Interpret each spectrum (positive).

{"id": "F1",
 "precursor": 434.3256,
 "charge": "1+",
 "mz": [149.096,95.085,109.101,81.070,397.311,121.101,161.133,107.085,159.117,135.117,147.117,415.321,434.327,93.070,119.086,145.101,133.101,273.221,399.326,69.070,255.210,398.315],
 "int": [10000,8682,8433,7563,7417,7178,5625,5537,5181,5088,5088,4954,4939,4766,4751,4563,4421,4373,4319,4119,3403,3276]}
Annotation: Fragment formulas: 149.096 C10H13O+, 109.101 C8H13+, 95.085 C7H11+, 81.070 C6H9+. Tentative composition C26H44NO4+. tR 4.8 min.

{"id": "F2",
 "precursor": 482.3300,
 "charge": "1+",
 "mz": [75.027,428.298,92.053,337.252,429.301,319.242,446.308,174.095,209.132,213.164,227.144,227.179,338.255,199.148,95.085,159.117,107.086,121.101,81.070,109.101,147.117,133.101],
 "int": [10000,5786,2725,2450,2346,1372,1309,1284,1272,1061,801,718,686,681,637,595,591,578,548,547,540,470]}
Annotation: Assigned ions: 428.298 C27H42NOS+, 337.252 C24H33O+, 92.053 C3H10NS+, 75.027 C3H7S+. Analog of Met-CA (CSCCC(NC(=O)CCC(C)C1CCC2C3C(O)CC4CC(O)CCC4(C)C3CC(O)C12C)C(=O)O); mass difference -58.0055, -C2H2O2. Formula C27H47NO4S, [M+H]+. The link is tentative. tR 4.5 min.

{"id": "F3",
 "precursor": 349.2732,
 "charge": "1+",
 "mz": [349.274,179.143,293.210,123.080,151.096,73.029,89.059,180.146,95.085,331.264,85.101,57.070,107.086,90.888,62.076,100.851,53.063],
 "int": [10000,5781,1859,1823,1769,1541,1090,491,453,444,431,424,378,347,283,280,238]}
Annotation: Peaks explained: 293.210 C18H29O3+, 179.143 C12H19O+. Ion formula C22H37O3+; adduct and structure open. tR 6.0 min.

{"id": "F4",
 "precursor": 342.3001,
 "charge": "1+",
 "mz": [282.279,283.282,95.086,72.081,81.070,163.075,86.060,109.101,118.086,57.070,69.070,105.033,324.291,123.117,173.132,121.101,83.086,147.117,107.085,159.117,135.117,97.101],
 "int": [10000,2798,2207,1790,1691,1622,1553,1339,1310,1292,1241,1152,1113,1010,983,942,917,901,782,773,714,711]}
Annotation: Main product ions: 282.279 C18H36NO+, 109.101 C8H13+, 95.086 C7H11+, 86.060 C4H8NO+, 81.070 C6H9+, 72.081 C4H10N+. Likely formula C20H39NO3 ([M+H]+, ion C20H40NO3+). tR 5.6 min.

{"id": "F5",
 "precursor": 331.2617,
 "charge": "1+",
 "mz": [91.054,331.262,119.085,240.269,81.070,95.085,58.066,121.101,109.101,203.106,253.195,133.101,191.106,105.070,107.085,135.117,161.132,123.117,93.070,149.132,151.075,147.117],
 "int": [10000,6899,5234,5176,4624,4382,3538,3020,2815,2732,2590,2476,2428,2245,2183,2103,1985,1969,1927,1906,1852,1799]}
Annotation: Assigned ions: 119.085 C9H11+, 91.054 C7H7+, 81.070 C6H9+. Ion formula C22H35O2+; adduct and structure open. tR 5.3 min.

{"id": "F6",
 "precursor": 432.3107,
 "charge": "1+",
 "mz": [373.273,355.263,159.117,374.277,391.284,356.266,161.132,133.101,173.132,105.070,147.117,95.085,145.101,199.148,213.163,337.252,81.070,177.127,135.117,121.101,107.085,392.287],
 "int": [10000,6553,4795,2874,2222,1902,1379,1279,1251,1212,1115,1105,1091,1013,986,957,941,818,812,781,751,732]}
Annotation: Ion formula C26H42NO4+; adduct and structure open. Another ion of the same compound would help confirm this. tR 4.5 min.

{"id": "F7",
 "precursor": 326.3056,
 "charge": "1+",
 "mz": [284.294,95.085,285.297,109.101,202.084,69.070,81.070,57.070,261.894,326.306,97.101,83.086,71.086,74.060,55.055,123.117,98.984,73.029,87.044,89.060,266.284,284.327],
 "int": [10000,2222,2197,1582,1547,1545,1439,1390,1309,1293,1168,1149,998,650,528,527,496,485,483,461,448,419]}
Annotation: Ion formula C20H40NO2+; adduct and structure open. tR 5.8 min.

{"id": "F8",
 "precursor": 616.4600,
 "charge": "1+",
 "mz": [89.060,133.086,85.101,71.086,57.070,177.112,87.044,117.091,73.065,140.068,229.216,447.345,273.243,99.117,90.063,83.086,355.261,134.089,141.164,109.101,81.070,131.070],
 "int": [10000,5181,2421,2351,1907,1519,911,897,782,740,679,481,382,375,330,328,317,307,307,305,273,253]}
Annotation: Fragments: 133.086 C6H13O3+, 89.060 C4H9O2+, 85.101 C6H13+. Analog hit: Polidocanol | CCCCCCCCCCCCOCCOCCOCCOCCOCCOCCOCCOCCOCCO | [M+NH4]+ | delta +15.9949 | +O. That gives C30H62O11 ([M+NH4]+). Most simply an extra oxygen (hydroxylated or oxidized form), position undetermined. The scaffold is a hypothesis. tR 5.2 min.

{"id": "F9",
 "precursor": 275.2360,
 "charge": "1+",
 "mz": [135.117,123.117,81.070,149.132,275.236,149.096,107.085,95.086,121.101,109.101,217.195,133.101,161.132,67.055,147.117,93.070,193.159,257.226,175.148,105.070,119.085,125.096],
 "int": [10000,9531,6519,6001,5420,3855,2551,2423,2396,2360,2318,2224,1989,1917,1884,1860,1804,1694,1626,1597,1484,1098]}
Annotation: Ion formula C19H31O+; adduct and structure open. tR 5.0 min.

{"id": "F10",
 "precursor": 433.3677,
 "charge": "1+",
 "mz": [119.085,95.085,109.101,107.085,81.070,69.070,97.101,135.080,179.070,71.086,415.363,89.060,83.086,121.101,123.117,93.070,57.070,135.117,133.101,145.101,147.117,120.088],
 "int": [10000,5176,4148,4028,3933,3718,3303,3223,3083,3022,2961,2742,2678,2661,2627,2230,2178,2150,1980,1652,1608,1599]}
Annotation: Fragments: 119.085 C9H11+, 109.101 C8H13+, 95.085 C7H11+. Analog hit: Cholestan-3-One | CC(C)CCCC(C)C1CCC2C3CCC4CC(=O)CCC4(C)C3CCC12C | [M+H]+ | delta +46.0055 | +CH2O2. Ion C28H49O3+, neutral C28H48O3. The scaffold is a hypothesis. tR 5.5 min.

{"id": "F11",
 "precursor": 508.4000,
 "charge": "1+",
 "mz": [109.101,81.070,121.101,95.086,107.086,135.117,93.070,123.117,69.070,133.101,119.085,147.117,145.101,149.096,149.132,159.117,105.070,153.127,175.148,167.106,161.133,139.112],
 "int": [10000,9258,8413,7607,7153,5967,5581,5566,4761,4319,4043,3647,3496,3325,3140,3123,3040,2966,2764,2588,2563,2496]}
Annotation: Fragment formulas: 135.117 C10H15+, 121.101 C9H13+, 109.101 C8H13+, 107.086 C8H11+, 95.086 C7H11+, 81.070 C6H9+. Level 3: related to the [M+NH4]+ ion of alisol A 24-acetate, CC(=O)OC(C(O)CC(C)C1=C2CC(O)C3C4(C)CCC(=O)C(C)(C)C4CCC3(C)C2(C)CC1)C(C)(C)O, with -C2H2O (-42.0106 Da). Likely C30H50O5, observed as [M+NH4]+. Reads as an acetyl group removed. The link is tentative. tR 5.1 min.

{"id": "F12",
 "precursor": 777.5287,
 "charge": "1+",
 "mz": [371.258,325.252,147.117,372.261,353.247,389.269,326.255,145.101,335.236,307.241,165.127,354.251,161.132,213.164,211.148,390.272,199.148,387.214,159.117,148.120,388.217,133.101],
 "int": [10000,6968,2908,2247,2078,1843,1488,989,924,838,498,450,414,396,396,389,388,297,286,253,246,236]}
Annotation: Peaks explained: 371.258 C24H35O3+, 325.252 C23H33O+. Ion formula C48H73O8+; adduct and structure open. tR 4.8 min.

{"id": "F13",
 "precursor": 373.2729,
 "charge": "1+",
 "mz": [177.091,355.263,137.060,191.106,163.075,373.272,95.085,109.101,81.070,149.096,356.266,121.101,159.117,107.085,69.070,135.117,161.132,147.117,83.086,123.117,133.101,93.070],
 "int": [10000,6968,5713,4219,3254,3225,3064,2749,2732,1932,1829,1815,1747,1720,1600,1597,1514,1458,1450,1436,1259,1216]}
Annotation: Peaks explained: 355.263 C24H35O2+, 191.106 C12H15O2+, 177.091 C11H13O2+, 163.075 C10H11O2+, 137.060 C8H9O2+, 95.085 C7H11+. Ion formula C24H37O3+; adduct and structure open. tR 5.4 min.

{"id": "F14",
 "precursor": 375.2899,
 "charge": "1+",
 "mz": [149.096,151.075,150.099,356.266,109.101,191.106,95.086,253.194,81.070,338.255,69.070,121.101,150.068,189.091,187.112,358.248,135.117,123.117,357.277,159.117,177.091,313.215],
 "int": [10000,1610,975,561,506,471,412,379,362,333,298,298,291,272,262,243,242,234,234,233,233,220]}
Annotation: Fragment formulas: 191.106 C12H15O2+, 151.075 C9H11O2+, 149.096 C10H13O+, 109.101 C8H13+, 95.086 C7H11+. Tentative composition C24H39O3+. tR 5.3 min.

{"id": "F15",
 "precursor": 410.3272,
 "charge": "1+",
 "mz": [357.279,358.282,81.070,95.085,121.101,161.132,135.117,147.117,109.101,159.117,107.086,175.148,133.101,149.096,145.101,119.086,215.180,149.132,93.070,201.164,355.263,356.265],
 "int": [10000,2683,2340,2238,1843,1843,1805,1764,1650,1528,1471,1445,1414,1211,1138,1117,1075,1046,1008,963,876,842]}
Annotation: Assigned ions: 357.279 C24H37O2+, 121.101 C9H13+, 95.085 C7H11+, 81.070 C6H9+. Formula C24H40O4, ion [M+NH4]+. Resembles ChenoDeoxyCholic acid (C(CC(C)C1CCC2C3C(O)CC4CC(O)CCC4(C)C3CCC12C)C(=O)O) but not peak for peak; possibly an isomer. Ambiguous: Deoxycholic acid (CC(CCC(=O)O)C1CCC2C3CCC4CC(O)CCC4(C)C3CC(O)C12C) fits too. tR 4.7 min.

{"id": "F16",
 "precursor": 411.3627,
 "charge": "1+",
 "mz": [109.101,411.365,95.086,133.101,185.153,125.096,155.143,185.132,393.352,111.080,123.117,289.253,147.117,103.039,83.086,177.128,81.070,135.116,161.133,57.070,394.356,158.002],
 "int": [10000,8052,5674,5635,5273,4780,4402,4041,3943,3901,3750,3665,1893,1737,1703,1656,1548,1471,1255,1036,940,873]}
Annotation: Assigned ions: 133.101 C10H13+, 109.101 C8H13+, 95.086 C7H11+. Tentative composition C29H47O+. tR 6.0 min.

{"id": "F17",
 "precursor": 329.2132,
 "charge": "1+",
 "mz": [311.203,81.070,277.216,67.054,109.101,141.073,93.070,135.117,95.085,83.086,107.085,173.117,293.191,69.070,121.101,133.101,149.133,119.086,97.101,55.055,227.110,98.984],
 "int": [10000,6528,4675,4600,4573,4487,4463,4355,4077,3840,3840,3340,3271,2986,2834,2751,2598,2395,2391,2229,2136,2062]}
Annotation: Peaks explained: 311.203 C18H28FO3+, 81.070 C6H9+. Formula only (level 4): ion C18H30FO4+; adduct uncertain. tR 4.9 min.

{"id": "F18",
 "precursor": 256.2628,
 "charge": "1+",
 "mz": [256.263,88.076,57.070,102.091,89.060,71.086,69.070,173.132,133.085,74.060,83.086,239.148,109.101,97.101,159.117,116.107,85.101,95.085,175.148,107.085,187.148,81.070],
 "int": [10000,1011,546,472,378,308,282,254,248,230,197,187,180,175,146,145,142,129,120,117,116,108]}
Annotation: Assigned ions: 88.076 C4H10NO+, 57.070 C4H9+. Ion formula C16H34NO+; adduct and structure open. tR 5.6 min.

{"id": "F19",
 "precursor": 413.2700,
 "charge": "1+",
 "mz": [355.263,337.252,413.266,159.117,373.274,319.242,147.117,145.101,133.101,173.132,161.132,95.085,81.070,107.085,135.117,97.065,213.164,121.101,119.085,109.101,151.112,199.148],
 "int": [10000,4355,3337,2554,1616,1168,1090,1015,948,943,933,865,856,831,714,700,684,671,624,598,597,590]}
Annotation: Main product ions: 355.263 C24H35O2+, 337.252 C24H33O+, 319.242 C24H31+, 159.117 C12H15+. Precursor ion composition C26H37O4+; no structure assigned. tR 4.6 min.

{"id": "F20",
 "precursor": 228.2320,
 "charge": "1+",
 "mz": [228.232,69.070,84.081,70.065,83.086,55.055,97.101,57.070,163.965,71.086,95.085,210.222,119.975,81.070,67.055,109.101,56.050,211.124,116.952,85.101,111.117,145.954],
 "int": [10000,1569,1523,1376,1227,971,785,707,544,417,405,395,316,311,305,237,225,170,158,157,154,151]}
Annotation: Fragments: 97.101 C7H13+, 84.081 C5H10N+, 83.086 C6H11+, 70.065 C4H8N+, 69.070 C5H9+, 55.055 C4H7+. Ion formula C14H30NO+; adduct and structure open. tR 5.7 min.

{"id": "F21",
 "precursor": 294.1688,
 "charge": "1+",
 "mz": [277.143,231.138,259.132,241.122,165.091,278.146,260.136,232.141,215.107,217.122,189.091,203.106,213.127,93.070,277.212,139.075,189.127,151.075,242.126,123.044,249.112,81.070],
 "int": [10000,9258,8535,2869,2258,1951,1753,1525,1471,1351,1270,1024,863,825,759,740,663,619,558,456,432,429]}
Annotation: Main product ions: 277.143 C16H21O4+, 259.132 C16H19O3+, 241.122 C16H17O2+, 231.138 C15H19O2+. Likely formula C16H20O4 ([M+NH4]+, ion C16H24NO4+). tR 4.4 min.
Candidates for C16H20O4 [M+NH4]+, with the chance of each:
  CC1=C(C)C(=O)C(CCC2(C)CCC(=O)O2)=C(C)C1=O 0.24
  CC(=CCC1=C(C)C(=O)C(C)=C(C)C1=O)CCC(=O)O 0.16
  none of these 0.60

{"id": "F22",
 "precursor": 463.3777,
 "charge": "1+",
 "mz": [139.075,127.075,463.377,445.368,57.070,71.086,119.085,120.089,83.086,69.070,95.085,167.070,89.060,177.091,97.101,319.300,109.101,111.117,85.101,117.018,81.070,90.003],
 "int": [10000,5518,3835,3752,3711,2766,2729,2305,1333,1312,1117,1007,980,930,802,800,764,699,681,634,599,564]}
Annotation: Fragments: 445.368 C29H49O3+, 139.075 C8H11O2+, 127.075 C7H11O2+. Ion formula C29H51O4+; adduct and structure open. tR 6.0 min.

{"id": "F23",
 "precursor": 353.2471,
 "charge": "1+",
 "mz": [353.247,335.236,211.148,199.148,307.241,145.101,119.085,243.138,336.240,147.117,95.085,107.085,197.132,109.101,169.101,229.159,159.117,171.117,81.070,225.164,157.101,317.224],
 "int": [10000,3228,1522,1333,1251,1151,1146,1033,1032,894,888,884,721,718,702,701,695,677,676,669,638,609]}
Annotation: Main product ions: 335.236 C24H31O+, 307.241 C23H31+, 211.148 C16H19+, 199.148 C15H19+, 145.101 C11H13+, 119.085 C9H11+. Ion formula C24H33O2+; adduct and structure open. Likely class: Steroids and steroid derivatives. tR 4.8 min.

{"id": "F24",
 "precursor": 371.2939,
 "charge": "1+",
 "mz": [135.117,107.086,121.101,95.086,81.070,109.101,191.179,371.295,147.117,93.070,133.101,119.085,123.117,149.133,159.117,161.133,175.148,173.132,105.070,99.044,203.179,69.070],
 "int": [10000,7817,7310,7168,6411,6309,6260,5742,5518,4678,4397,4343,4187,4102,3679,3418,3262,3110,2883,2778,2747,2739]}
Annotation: Assigned ions: 135.117 C10H15+, 121.101 C9H13+, 109.101 C8H13+, 107.086 C8H11+, 95.086 C7H11+, 81.070 C6H9+. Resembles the [M+H-H2O]+ spectrum of Ursolic acid (CC1CCC2(C(=O)O)CCC3(C)C(=CCC4C5(C)CCC(O)C(C)(C)C5CCC43C)C2C1C, m/z 439.3571); the precursor differs by -C5H8. That gives C25H39O2+. Treat the relationship as a lead only. tR 5.5 min.

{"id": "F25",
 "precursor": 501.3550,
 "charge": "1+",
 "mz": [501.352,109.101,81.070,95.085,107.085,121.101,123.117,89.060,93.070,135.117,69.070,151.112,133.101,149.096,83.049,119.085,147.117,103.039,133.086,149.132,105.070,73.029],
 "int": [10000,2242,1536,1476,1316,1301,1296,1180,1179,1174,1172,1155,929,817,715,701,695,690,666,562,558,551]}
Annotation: Peaks explained: 109.101 C8H13+, 81.070 C6H9+. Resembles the [M+H-H2O]+ spectrum of Alisol F 24-acetate (CC(=O)OC(C1CC(C)C2=C3CC(O)C4C5(C)CCC(=O)C(C)(C)C5CCC4(C)C3(C)CC2O1)C(C)(C)O, m/z 513.3575); the precursor differs by -C. Ion formula C31H49O5+. Treat the relationship as a lead only. tR 5.6 min.

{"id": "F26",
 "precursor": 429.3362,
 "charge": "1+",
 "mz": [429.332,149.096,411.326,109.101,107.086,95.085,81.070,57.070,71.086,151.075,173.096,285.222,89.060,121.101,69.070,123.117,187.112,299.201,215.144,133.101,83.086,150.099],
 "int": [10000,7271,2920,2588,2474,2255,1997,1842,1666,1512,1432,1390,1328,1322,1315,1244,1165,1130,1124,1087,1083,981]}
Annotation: Fragments: 411.326 C28H43O2+, 149.096 C10H13O+, 109.101 C8H13+, 107.086 C8H11+. [M+H]+ of C28H44O3. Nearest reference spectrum Ergosterol peroxide, CC(C)C(C)C=CC(C)C1CCC2C1(C)CCC1C23C=CC2(CC(O)CCC12C)OO3; the fit is partial, so an isomer is as likely. tR 5.5 min.

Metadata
Source: Rattus norvegicus
Instrument: Q Exactive
Material: feces
Data set: ONR RatStudy
